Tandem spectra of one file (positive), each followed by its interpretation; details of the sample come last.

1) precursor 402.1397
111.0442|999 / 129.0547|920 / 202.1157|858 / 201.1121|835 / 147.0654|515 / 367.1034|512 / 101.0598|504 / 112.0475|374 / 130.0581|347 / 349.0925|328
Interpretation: C17H24NO10+; most likely C17H20O10 as [M+NH4]+. No structure assigned. Estimated probability 0.90. Retention 1.6 min.
Peak formulas, by exact mass: 367.1034: C17H19O9+ (loss of H2O + NH3) | 349.0925: C17H17O8+ (loss of 2 H2O + NH3) | 201.1121: C10H17O4+ | 111.0442: C6H7O2+ | 101.0598: C5H9O2+

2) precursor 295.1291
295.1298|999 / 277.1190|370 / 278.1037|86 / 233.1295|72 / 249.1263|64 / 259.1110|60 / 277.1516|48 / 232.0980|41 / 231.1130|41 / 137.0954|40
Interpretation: Ion formula C14H19N2O5+; adduct and structure open. Estimated probability 1.00. Retention 1.8 min.
Peak formulas, by exact mass: 295.1298: C14H19N2O5+ (precursor) | 277.1190: C14H17N2O4+ (loss of H2O) | 233.1295: C13H17N2O2+ (loss of CH2O3) | 232.0980: C13H14NO3+ (loss of CH5NO2) | 231.1130: C13H15N2O2+ (loss of CH2O2 + H2O) | 137.0954: C9H13O+ (loss of C5H6N2O4)

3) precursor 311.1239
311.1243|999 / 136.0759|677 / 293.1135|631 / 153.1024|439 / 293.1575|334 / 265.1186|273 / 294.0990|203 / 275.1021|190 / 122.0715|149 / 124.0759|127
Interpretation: C14H19N2O6+; most likely C14H18N2O6 as [M+H]+. No structure assigned. Estimated probability 0.74. Retention 1.8 min.
Peak formulas, by exact mass: 311.1243: C14H19N2O6+ (precursor) | 293.1135: C14H17N2O5+ (loss of H2O) | 275.1021: C14H15N2O4+ (loss of 2 H2O) | 265.1186: C13H17N2O4+ (loss of CH2O2) | 153.1024: C8H13N2O+ (loss of C6H6O5) | 136.0759: C8H10NO+ (loss of C6H9NO5) | 124.0759: C7H10NO+ (loss of C7H9NO5)

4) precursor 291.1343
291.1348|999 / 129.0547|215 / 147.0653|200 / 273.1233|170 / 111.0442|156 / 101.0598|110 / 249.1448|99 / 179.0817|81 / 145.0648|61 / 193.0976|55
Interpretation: Ion formula C15H19N2O4+; adduct and structure open. Estimated probability 0.99. Retention 1.9 min.
Peak formulas, by exact mass: 291.1348: C15H19N2O4+ (precursor) | 273.1233: C15H17N2O3+ (loss of H2O) | 193.0976: C10H13N2O2+ (loss of C5H6O2) | 179.0817: C9H11N2O2+ (loss of C6H8O2) | 145.0648: C10H9O+ (loss of C5H10N2O3) | 111.0442: C6H7O2+ (loss of C9H12N2O2) | 101.0598: C5H9O2+ (loss of C10H10N2O2)

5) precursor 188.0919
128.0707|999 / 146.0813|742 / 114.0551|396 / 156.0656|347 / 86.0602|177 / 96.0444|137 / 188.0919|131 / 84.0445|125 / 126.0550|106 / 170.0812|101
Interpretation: Ion formula C8H14NO4+; adduct and structure open. Class: Organooxygen compounds. Estimated probability 1.00. Retention 1.6 min.
Peak formulas, by exact mass: 188.0919: C8H14NO4+ (precursor) | 170.0812: C8H12NO3+ (loss of H2O) | 156.0656: C7H10NO3+ (loss of CH4O) | 146.0813: C6H12NO3+ (loss of C2H2O) | 128.0707: C6H10NO2+ (loss of C2H4O2) | 126.0550: C6H8NO2+ (loss of C2H6O2) | 114.0551: C5H8NO2+ (loss of C3H6O2) | 96.0444: C5H6NO+ (loss of C3H8O3) | 86.0602: C4H8NO+ (loss of C4H6O3) | 84.0445: C4H6NO+ (loss of C4H8O3)

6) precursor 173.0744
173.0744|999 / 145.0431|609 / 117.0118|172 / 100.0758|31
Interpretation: Ion formula C7H13N2OS+; adduct and structure open. Estimated probability 1.00. Retention 1.6 min.
Peak formulas, by exact mass: 173.0744: C7H13N2OS+ (precursor) | 145.0431: C5H9N2OS+ (loss of C2H4) | 117.0118: C3H5N2OS+ (loss of C4H8) | 100.0758: C5H10NO+ (loss of C2H3NS)

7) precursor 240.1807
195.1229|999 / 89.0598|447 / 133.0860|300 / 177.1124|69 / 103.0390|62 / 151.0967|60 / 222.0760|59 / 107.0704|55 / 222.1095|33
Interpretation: C10H26NO5+; most likely C10H22O5 as [M+NH4]+. No structure assigned. Class: Organooxygen compounds. Estimated probability 0.94. Retention 1.7 min.
Peak formulas, by exact mass: 195.1229: C8H19O5+ (loss of C2H7N) | 177.1124: C8H17O4+ (loss of C2H9NO) | 151.0967: C6H15O4+ (loss of C4H11NO) | 107.0704: C4H11O3+ (loss of C6H15NO2) | 103.0390: C4H7O3+ (loss of C6H19NO2) | 89.0598: C4H9O2+ (loss of C6H17NO3)
Possible structures for C10H22O5 [M+NH4]+ (probability): 3,6,9,12-Tetraoxatetradecan-1-ol, CCOCCOCCOCCOCCO (43%) | other (57%)

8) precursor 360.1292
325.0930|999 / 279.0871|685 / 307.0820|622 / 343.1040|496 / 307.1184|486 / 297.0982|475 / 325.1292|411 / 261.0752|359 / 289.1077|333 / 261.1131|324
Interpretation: C15H22NO9+; most likely C15H18O9 as [M+NH4]+. No structure assigned. Estimated probability 0.98. Retention 1.8 min.
Peak formulas, by exact mass: 325.0930: C15H17O8+ (loss of H2O + NH3) | 307.0820: C15H15O7+ (loss of 2 H2O + NH3) | 279.0871: C14H15O6+ (loss of CH7NO3) | 261.0752: C14H13O5+ (loss of CH9NO4)

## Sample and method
Source given for the study: environmental samples
Acquired on: Q Exactive
Study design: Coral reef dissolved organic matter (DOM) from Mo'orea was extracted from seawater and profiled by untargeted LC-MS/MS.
Material: seawater DOM (PPL extract)
Method: Q Exactive LC-MS/MS, PPL extract
Setting: coral reef, Mo'orea
Dataset: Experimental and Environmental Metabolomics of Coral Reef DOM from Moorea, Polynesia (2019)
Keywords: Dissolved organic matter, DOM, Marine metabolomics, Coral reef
